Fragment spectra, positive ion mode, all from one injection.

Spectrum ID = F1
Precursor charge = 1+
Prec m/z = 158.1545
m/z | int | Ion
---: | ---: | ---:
57.069 | 1.000 | C4H9+
65.058 | 0.059 | 
71.087 | 0.340 | C5H11+ loss of C4H9NO
84.959 | 0.126 | 
94.943 | 0.227 | 
102.091 | 0.564 | C5H12NO+ loss of C4H8
113.974 | 0.191 | 
115.956 | 0.374 | 
141.071 | 0.124 | 
158.156 | 0.294 | C9H20NO+ precursor
Interpretation: Likely formula C9H19NO ([M+H]+, ion C9H20NO+). RT = 13.8 min

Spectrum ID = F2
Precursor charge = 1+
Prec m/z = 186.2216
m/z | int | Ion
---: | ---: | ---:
56.966 | 0.041 | 
57.070 | 1.000 | C4H9+
71.085 | 0.348 | C5H11+
73.029 | 0.056 | 
85.101 | 0.082 | C6H13+
186.223 | 0.171 | C12H28N+ precursor
Interpretation: Ion formula C12H28N+; adduct and structure open. Class: Organonitrogen compounds. RT = 14.0 min

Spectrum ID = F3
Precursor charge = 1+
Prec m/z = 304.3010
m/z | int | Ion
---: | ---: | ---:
57.073 | 0.009 | 
58.063 | 0.054 | 
91.054 | 0.166 | C7H7+
212.238 | 0.208 | C14H30N+ loss of C7H8
226.129 | 0.007 | 
304.301 | 1.000 | C21H38N+ precursor
Interpretation: Benzododecinium, CCCCCCCCCCCC[N+](C)(C)Cc1ccccc1 or a close isomer (C21H38N, [M]+). Class: Benzene and substituted derivatives. RT = 14.4 min.
Ranked candidates for C21H38N [M]+: Benzododecinium, CCCCCCCCCCCC[N+](C)(C)Cc1ccccc1, p=96%; none of these, p=4%

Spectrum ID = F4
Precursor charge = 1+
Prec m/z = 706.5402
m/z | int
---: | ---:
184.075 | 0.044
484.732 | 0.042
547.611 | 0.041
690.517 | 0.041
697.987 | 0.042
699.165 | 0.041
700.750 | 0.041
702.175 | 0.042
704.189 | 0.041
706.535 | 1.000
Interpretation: phosphatidylcholine; PC 30:0; C38H76NO8P; [M+H]+. RT = 14.7 min

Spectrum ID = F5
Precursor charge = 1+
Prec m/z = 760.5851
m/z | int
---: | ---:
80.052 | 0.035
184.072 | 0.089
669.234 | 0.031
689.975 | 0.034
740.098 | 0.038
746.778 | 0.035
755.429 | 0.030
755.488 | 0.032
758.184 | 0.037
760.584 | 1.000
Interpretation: [M+H]+ of PC 34:1, C42H82NO8P (rule-based lipid annotation). RT = 14.8 min

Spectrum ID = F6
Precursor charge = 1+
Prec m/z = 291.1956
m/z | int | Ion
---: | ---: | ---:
57.071 | 0.102 | C4H9+
83.086 | 0.036 | 
129.002 | 0.031 | 
161.098 | 0.046 | 
233.152 | 0.031 | 
243.251 | 0.040 | 
249.186 | 1.000 | C16H25O2+ loss of C2H2O
291.198 | 0.196 | C18H27O3+ precursor
Interpretation: Ion formula C18H27O3+; adduct and structure open. RT = 15.0 min

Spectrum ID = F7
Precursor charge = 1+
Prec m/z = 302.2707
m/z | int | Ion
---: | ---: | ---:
58.065 | 0.039 | C3H8N+
70.064 | 0.029 | 
71.085 | 0.053 | C5H11+
88.076 | 0.123 | C4H10NO+
116.070 | 0.034 | C5H10NO2+
134.081 | 0.062 | C5H12NO3+
256.265 | 0.521 | C16H34NO+ loss of CH2O2
284.261 | 0.029 | 
284.299 | 0.032 | 
302.270 | 1.000 | C17H36NO3+ precursor
Interpretation: Likely formula C17H35NO3 ([M+H]+, ion C17H36NO3+). Class: Carboxylic acids and derivatives. RT = 15.0 min

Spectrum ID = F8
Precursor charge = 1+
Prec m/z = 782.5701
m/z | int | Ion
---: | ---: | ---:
86.096 | 0.046 | C5H12N+
146.983 | 0.132 | 
184.073 | 1.000 | 
546.085 | 0.041 | 
599.499 | 0.079 | 
723.495 | 0.128 | C39H73NaO8P+ loss of C3H9N
782.566 | 0.238 | C42H82NNaO8P+ precursor
Interpretation: Ion formula C42H82NNaO8P+; adduct and structure open. Class: Glycerophospholipids. RT = 15.2 min

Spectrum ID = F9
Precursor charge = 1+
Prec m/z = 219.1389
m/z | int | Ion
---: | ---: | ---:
57.069 | 0.182 | C4H9+
81.069 | 0.163 | C6H9+
84.959 | 0.141 | 
91.055 | 0.090 | C7H7+
93.069 | 0.075 | C7H9+
109.065 | 0.090 | C7H9O+
135.081 | 0.081 | C9H11O+ loss of C5H8O
163.075 | 0.153 | C10H11O2+ loss of C4H8
203.144 | 0.074 | 
219.138 | 1.000 | C14H19O2+ precursor
Interpretation: Ion formula C14H19O2+; adduct and structure open. RT = 15.2 min

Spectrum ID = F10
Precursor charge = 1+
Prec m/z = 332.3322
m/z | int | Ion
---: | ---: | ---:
58.065 | 0.065 | C3H8N+
91.054 | 0.159 | C7H7+
152.889 | 0.010 | 
240.270 | 0.153 | C16H34N+ loss of C7H8
284.289 | 0.017 | 
332.332 | 1.000 | C23H42N+ precursor
Interpretation: Benzyl-dimethyl-tetradecylammonium, CCCCCCCCCCCCCC[N+](C)(C)Cc1ccccc1 or a close isomer (C23H42N, [M]+). Class: Benzene and substituted derivatives. RT = 15.5 min.
Ranked candidates for C23H42N [M]+: Benzyl-dimethyl-tetradecylammonium, CCCCCCCCCCCCCC[N+](C)(C)Cc1ccccc1, p=96%; none of these, p=4%

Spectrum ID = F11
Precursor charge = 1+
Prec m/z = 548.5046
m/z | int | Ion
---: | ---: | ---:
71.085 | 0.132 | C5H11+
99.116 | 0.052 | C7H15+
107.049 | 0.979 | C7H7O+
108.053 | 0.054 | 
141.161 | 0.047 | 
149.060 | 1.000 | C9H9O2+
163.112 | 0.177 | C11H15O+
167.071 | 0.448 | C9H11O3+
205.127 | 0.085 | 
419.349 | 0.331 | C27H47O3+
Interpretation: Irganox 1076, CCCCCCCCCCCCCCCCCCOC(=O)CCc1cc(C(C)(C)C)c(O)c(C(C)(C)C)c1 or a close isomer (C35H62O3, [M+NH4]+). Class: Fatty Acyls. RT = 15.5 min.
Ranked candidates for C35H62O3 [M+NH4]+: Irganox 1076, CCCCCCCCCCCCCCCCCCOC(=O)CCc1cc(C(C)(C)C)c(O)c(C(C)(C)C)c1, p=40%; none of these, p=60%

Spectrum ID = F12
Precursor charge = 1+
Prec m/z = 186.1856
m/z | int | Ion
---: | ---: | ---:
57.069 | 0.295 | C4H9+
71.086 | 0.031 | C5H11+
83.085 | 0.081 | C6H11+
85.102 | 0.083 | C6H13+
88.952 | 0.167 | 
102.092 | 0.192 | C5H12NO+ loss of C6H12
113.966 | 0.014 | 
124.963 | 0.127 | 
186.184 | 1.000 | C11H24NO+ precursor
Interpretation: Likely formula C11H23NO ([M+H]+, ion C11H24NO+). RT = 15.5 min.
Ranked candidates for C11H23NO [M+H]+: N-hexylpentanamide, CCCCCCNC(=O)CCCC, p=12%; none of these, p=88%

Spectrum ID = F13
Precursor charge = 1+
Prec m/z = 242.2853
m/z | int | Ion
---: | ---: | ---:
57.071 | 0.887 | C4H9+
71.086 | 1.000 | C5H11+
85.100 | 0.185 | C6H13+
100.072 | 0.049 | 
177.987 | 0.040 | 
189.128 | 0.083 | 
192.937 | 0.054 | 
224.942 | 0.080 | 
242.284 | 0.540 | C16H36N+ precursor
Interpretation: Ion formula C16H36N+; adduct and structure open. Class: Organonitrogen compounds. RT = 15.9 min

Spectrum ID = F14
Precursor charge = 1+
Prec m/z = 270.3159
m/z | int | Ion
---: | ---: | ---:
57.069 | 0.906 | C4H9+
71.085 | 0.624 | C5H11+
83.084 | 0.120 | 
85.100 | 0.183 | C6H13+
113.135 | 0.049 | 
270.316 | 1.000 | C18H40N+ precursor
Interpretation: Ion formula C18H40N+; adduct and structure open. Class: Organonitrogen compounds. RT = 16.5 min

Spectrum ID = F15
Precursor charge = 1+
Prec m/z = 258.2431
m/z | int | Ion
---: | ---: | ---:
58.074 | 0.204 | 
62.061 | 0.431 | C2H8NO+
69.071 | 0.131 | C5H9+
75.100 | 0.131 | 
81.069 | 0.150 | C6H9+
95.086 | 0.128 | C7H11+
141.127 | 0.140 | C9H17O+
230.249 | 1.000 | C14H32NO+ loss of CO
240.232 | 0.693 | C15H30NO+ loss of H2O
258.241 | 0.602 | C15H32NO2+ precursor
Interpretation: NAE 13:0, C15H31NO2, [M+H]+; N-acylethanolamine by its class-specific fragments. RT = 16.5 min

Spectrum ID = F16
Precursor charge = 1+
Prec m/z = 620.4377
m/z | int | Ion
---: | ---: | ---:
57.070 | 0.722 | C4H9+
89.059 | 1.000 | C4H9O2+
121.064 | 0.175 | C8H9O+
133.086 | 0.943 | C6H13O3+
177.112 | 0.896 | C8H17O4+
233.192 | 0.362 | 
277.217 | 0.335 | C18H29O2+
321.246 | 0.203 | 
603.410 | 0.518 | C32H59O10+ loss of NH3
620.435 | 0.286 | C32H62NO10+ precursor
Interpretation: Ion formula C32H62NO10+; adduct and structure open. RT = 16.6 min

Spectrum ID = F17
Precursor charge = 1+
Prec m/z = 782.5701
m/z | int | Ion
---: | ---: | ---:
86.095 | 0.046 | 
146.982 | 0.093 | C2H5NaO4P+
184.074 | 1.000 | 
599.495 | 0.082 | 
723.495 | 0.138 | C39H73NaO8P+ loss of C3H9N
782.570 | 0.275 | C42H82NNaO8P+ precursor
Interpretation: Ion formula C42H82NNaO8P+; adduct and structure open. Class: Glycerophospholipids. RT = 16.7 min

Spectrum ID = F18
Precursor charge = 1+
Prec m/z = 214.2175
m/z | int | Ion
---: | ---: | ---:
57.034 | 0.068 | C3H5O+
57.070 | 0.443 | C4H9+
58.027 | 0.035 | 
71.085 | 0.283 | C5H11+
85.104 | 0.095 | 
99.116 | 0.032 | C7H15+
138.975 | 0.073 | 
150.968 | 0.048 | 
170.929 | 0.022 | 
214.216 | 1.000 | C13H28NO+ precursor
Interpretation: Ion formula C13H28NO+; adduct and structure open. RT = 16.8 min

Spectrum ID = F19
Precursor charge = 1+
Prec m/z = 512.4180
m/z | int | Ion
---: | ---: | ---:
89.060 | 0.981 | C4H9O2+
133.087 | 1.000 | C6H13O3+
134.089 | 0.052 | 
177.111 | 0.460 | C8H17O4+
203.109 | 0.042 | 
221.137 | 0.034 | 
283.179 | 0.065 | 
303.224 | 0.070 | 
327.202 | 0.477 | C14H31O8+
Interpretation: Likely formula C26H54O8 ([M+NH4]+, ion C26H58NO8+). Class: Organooxygen compounds. RT = 17.3 min.
Ranked candidates for C26H54O8 [M+NH4]+: Dodecylheptaglycol, CCCCCCCCCCCCOCCOCCOCCOCCOCCOCCOCCO, p=30%; CCCCCCCCCCC(C)OCCOCCOCCOCCOCCOCCOCCO (in silico), p=5%; none of these, p=65%

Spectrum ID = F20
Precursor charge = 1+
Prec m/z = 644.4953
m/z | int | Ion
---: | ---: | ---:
89.060 | 1.000 | C4H9O2+
133.087 | 0.554 | C6H13O3+
133.171 | 0.058 | 
135.103 | 0.038 | 
177.112 | 0.339 | C8H17O4+
221.138 | 0.094 | C10H21O5+
309.190 | 0.041 | C14H29O7+
315.272 | 0.043 | 
459.281 | 0.271 | C20H43O11+
478.324 | 0.059 | 
Interpretation: Likely formula C32H66O11 ([M+NH4]+, ion C32H70NO11+). Class: Organooxygen compounds. RT = 17.3 min.
Ranked candidates for C32H66O11 [M+NH4]+: CCCCCCCCCCCCOCCOCCOCCOCCOCCOCCOCCOCCOCCOCCO, p=37%; CC(C)CC(C)CC(CC(C)C)OCCOCCOCCOCCOCCOCCOCCOCCOCCOCCO, p=6%; CCCCCCCCCCC(C)OCCOCCOCCOCCOCCOCCOCCOCCOCCOCCO (in silico), p=4%; none of these, p=53%

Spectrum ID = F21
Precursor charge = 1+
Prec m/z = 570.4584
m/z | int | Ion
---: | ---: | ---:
89.059 | 0.761 | C4H9O2+
133.086 | 1.000 | C6H13O3+
159.084 | 0.076 | 
177.113 | 0.276 | C8H17O4+
195.121 | 0.061 | 
203.103 | 0.068 | 
371.230 | 0.317 | C16H35O9+
397.293 | 0.043 | 
442.836 | 0.044 | 
507.172 | 0.056 | 
Interpretation: Likely formula C29H60O9 ([M+NH4]+, ion C29H64NO9+). Class: Organooxygen compounds. RT = 17.7 min.
Ranked candidates for C29H60O9 [M+NH4]+: CCCCCCCCCCCC(C)OCCOCCOCCOCCOCCOCCOCCOCCO, p=26%; CCCCCCCCCCCCCOCCOCCOCCOCCOCCOCCOCCOCCO, p=14%; CCCCCCCCCCC(CC)OCCOCCOCCOCCOCCOCCOCCOCCO (in silico), p=4%; CCCCCCC(CCCCCC)OCCOCCOCCOCCOCCOCCOCCOCCO (in silico), p=3%; none of these, p=53%

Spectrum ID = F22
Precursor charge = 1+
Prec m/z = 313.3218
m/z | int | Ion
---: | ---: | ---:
57.070 | 0.229 | C4H9+
85.100 | 0.033 | 
91.055 | 0.078 | C7H7+
100.076 | 0.133 | C5H10NO+
130.159 | 1.000 | C8H20N+
149.025 | 0.065 | 
156.141 | 0.043 | 
267.164 | 0.173 | 
313.322 | 0.214 | C19H41N2O+ precursor
Interpretation: Likely formula C19H40N2O ([M+H]+, ion C19H41N2O+). Class: Organic carbonic acids and derivatives. RT = 17.8 min.
Ranked candidates for C19H40N2O [M+H]+: 1,1-dibutyl-3-decylurea, CCCCCCCCCCNC(=O)N(CCCC)CCCC, p=28%; none of these, p=72%

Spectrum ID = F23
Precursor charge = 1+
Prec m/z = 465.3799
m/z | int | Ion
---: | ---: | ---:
57.069 | 0.066 | C4H9+
89.059 | 1.000 | 
97.105 | 0.057 | 
131.066 | 0.052 | 
133.085 | 0.763 | 
177.111 | 0.138 | 
195.122 | 0.115 | C8H19O5+
263.106 | 0.053 | 
283.171 | 0.063 | 
364.889 | 0.060 | 
Interpretation: Likely formula C25H52O7 ([M+H]+, ion C25H53O7+). Class: Organooxygen compounds. RT = 17.8 min.
Ranked candidates for C25H52O7 [M+H]+: CCCCCCCCCCCCCOCCOCCOCCOCCOCCOCCO, p=18%; CCCCCCCCCCCC(C)OCCOCCOCCOCCOCCOCCO (in silico), p=9%; none of these, p=73%

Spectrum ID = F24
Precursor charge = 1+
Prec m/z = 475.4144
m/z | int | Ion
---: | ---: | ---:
57.070 | 0.163 | C4H9+
71.087 | 0.076 | C5H11+
80.051 | 0.077 | 
107.049 | 1.000 | C7H7O+
149.060 | 0.911 | C9H9O2+
153.128 | 0.051 | C10H17O+
163.112 | 0.219 | C11H15O+
365.001 | 0.081 | 
395.009 | 0.051 | 
459.306 | 0.063 | 
Interpretation: Likely formula C31H54O3 ([M+H]+, ion C31H55O3+). Class: Fatty Acyls. RT = 17.9 min.
Ranked candidates for C31H54O3 [M+H]+: octadecyl 3-(3-tert-butyl-4-hydroxyphenyl)propanoate, CCCCCCCCCCCCCCCCCCOC(=O)CCc1ccc(O)c(C(C)(C)C)c1, p=48%; none of these, p=52%

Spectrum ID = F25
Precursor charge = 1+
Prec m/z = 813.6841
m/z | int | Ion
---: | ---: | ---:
184.074 | 0.055 | C5H15NO4P+
756.541 | 0.014 | 
756.936 | 0.008 | 
768.547 | 0.010 | 
789.978 | 0.014 | 
798.701 | 0.050 | 
807.778 | 0.064 | 
808.763 | 0.010 | 
810.336 | 0.013 | 
813.683 | 1.000 | C47H94N2O6P+ precursor
Interpretation: Level 3: SM 42:2;O2 | C47H93N2O6P | [M+H]+. RT = 17.9 min

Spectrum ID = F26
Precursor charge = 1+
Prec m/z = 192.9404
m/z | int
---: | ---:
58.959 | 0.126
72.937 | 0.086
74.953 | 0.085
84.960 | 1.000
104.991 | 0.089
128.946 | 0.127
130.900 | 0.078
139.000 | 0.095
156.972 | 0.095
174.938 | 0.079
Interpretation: No annotation. RT = 19.4 min

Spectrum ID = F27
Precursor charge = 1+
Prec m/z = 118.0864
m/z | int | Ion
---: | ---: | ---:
57.070 | 0.068 | C4H9+ loss of CH3NO2
58.064 | 0.211 | C3H8N+ loss of C2H4O2
59.073 | 0.459 | 
72.938 | 0.118 | 
73.084 | 0.053 | 
78.983 | 0.058 | 
85.962 | 0.090 | 
91.948 | 0.046 | 
99.955 | 0.081 | 
118.086 | 1.000 | C5H12NO2+ precursor
Interpretation: Ion formula C5H12NO2+; adduct and structure open. Class: Carboxylic acids and derivatives. RT = 22.2 min

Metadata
Species: Mus musculus
Mass spectrometer: 6545 Q-TOF LC/MS
Run details: latitude and longitude as deposited: 40.00 N, 83.02 W; health: ARDS (acute respiratory distress syndrome); material: bronchoalveolar lavage fluid; extract: chloroform-methanol-water (1:3:1); treatment: IL-10 engineered extracellular vesicles
Study: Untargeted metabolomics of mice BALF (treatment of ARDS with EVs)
Tags: BALF, Mouse, ARDS, Lung inflammation, Extracellular vesicles
